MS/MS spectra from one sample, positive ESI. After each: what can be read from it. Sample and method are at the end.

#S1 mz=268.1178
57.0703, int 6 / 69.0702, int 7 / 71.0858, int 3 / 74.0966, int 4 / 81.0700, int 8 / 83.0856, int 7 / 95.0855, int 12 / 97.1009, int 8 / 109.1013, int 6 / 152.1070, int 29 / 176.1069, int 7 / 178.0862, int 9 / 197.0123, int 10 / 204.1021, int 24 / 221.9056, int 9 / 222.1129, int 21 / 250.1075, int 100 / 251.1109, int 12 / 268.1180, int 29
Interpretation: Main product ions: 250.1075 C13H16NO4+, 222.1129 C12H16NO3+, 204.1021 C12H14NO2+, 178.0862 C10H12NO2+, 152.1070 C9H14NO+, 95.0855 C7H11+. C13H18NO5+; most likely C13H17NO5 as [M+H]+. No structure assigned. Retention 50 s.

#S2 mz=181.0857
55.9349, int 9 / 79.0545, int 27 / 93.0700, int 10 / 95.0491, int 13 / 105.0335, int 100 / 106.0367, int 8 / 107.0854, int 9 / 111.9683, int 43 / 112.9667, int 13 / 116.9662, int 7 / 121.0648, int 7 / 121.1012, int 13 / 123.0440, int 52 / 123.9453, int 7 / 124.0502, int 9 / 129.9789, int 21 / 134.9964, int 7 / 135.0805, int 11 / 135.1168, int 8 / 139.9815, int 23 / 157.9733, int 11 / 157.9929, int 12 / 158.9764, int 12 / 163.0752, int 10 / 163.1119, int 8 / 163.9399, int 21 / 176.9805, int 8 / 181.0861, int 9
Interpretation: Fragments: 163.0752 C10H11O2+, 135.0805 C9H11O+, 123.0440 C7H7O2+, 105.0335 C7H5O+, 95.0491 C6H7O+, 79.0545 C6H7+. C10H13O3+; most likely C10H12O3 as [M+H]+. No structure assigned. Likely class: Benzene and substituted derivatives. Retention 11 s.

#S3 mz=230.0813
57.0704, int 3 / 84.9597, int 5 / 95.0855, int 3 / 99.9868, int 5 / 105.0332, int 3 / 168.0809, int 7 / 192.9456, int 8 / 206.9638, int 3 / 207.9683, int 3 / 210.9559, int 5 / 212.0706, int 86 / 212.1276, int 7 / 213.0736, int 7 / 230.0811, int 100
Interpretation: C13H12NO3+; most likely C13H11NO3 as [M+H]+. No structure assigned. Retention 25 s.

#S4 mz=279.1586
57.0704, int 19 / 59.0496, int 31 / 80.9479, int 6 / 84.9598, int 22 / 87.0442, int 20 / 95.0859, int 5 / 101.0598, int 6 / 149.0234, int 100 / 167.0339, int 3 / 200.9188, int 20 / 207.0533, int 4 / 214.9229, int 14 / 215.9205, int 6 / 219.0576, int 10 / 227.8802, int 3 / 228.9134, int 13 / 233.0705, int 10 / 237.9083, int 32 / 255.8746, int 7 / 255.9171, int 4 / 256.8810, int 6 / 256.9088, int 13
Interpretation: Main product ions: 149.0234 C8H5O3+, 87.0442 C4H7O2+, 59.0496 C3H7O+. C16H23O4+; most likely C16H22O4 as [M+H]+. No structure assigned. Retention 37 s.

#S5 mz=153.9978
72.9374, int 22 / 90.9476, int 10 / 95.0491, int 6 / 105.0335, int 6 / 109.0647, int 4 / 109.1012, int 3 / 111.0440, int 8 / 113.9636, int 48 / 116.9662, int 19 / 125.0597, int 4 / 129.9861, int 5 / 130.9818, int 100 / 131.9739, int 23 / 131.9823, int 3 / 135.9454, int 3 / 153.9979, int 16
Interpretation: Unassigned. Retention 28 s.

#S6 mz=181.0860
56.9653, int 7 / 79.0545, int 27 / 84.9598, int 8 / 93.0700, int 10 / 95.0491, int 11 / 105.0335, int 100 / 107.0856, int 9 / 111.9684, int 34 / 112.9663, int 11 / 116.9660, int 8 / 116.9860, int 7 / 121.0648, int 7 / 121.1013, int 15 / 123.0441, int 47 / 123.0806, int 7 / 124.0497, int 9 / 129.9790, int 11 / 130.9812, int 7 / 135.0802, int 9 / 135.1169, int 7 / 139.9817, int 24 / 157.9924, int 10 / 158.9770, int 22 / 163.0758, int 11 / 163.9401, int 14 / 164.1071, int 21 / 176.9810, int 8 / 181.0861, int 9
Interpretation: Assigned ions: 123.0441 C7H7O2+, 105.0335 C7H5O+, 95.0491 C6H7O+, 79.0545 C6H7+. C10H13O3+; most likely C10H12O3 as [M+H]+. No structure assigned. Retention 39 s.

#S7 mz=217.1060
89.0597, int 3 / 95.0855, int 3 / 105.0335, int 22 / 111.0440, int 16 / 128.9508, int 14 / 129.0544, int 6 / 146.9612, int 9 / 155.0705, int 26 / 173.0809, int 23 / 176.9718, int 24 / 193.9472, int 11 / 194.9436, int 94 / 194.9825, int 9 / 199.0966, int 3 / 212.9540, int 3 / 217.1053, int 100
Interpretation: Not annotated. Retention 52 s.

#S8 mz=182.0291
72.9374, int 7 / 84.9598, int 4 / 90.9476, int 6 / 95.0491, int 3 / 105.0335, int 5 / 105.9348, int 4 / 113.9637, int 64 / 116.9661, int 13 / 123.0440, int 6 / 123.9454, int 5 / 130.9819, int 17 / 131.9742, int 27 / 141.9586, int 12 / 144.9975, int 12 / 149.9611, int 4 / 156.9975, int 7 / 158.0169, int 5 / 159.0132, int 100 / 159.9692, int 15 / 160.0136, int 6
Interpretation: No annotation. Retention 20 s.

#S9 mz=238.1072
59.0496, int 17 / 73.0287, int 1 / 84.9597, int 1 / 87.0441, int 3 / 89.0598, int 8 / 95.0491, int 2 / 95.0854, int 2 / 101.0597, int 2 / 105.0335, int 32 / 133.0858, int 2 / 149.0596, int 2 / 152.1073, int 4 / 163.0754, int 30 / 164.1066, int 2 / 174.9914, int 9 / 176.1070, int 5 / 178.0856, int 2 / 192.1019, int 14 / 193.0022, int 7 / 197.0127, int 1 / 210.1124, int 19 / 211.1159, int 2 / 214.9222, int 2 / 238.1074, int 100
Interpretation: Fragment formulas: 210.1124 C11H16NO3+, 192.1019 C11H14NO2+, 163.0754 C10H11O2+, 105.0335 C7H5O+, 89.0598 C4H9O2+, 59.0496 C3H7O+. C12H16NO4+; most likely C12H15NO4 as [M+H]+. No structure assigned. Retention 24 s.

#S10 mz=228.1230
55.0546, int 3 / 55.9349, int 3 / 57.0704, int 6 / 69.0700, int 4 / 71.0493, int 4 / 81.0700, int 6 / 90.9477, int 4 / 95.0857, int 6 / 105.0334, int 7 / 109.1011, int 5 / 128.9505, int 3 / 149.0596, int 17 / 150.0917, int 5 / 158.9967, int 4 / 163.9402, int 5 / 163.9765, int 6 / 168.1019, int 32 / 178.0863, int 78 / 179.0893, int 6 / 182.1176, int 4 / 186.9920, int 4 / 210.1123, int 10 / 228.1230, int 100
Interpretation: Peaks explained: 210.1123 C11H16NO3+, 178.0863 C10H12NO2+, 168.1019 C9H14NO2+, 149.0596 C9H9O2+, 105.0334 C7H5O+, 95.0857 C7H11+. The ion is C11H18NO4+. Retention 21 s.

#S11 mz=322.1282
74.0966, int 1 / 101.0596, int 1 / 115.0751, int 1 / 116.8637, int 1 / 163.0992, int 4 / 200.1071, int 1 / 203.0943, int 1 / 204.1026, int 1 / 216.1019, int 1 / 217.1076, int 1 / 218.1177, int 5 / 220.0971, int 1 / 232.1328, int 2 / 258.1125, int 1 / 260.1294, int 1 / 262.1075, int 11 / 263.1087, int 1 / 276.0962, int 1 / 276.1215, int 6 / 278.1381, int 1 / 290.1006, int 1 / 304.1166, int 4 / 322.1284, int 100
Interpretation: Fragment formulas: 304.1166 C16H18NO5+, 262.1075 C14H16NO4+, 260.1294 C15H18NO3+, 232.1328 C14H18NO2+, 218.1177 C13H16NO2+, 115.0751 C6H11O2+. C16H20NO6+; most likely C16H19NO6 as [M+H]+. No structure assigned. Retention 26 s.

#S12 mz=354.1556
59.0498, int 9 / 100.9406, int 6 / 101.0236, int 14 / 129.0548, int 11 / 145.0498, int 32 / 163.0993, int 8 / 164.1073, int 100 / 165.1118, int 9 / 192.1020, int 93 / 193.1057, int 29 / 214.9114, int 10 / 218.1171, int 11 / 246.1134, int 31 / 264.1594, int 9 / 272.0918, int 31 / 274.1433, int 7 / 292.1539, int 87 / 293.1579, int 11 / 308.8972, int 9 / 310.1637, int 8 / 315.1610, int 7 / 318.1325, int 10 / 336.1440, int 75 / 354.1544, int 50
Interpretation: C17H24NO7+; most likely C17H23NO7 as [M+H]+. No structure assigned. Retention 41 s.

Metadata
Species: Leptospira
MS platform: Q Exactive
Preparation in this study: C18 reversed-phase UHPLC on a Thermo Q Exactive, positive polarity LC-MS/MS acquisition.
This injection: run type: standard; method: C18 RP-UHPLC Q Exactive positive mode; material: standard mix
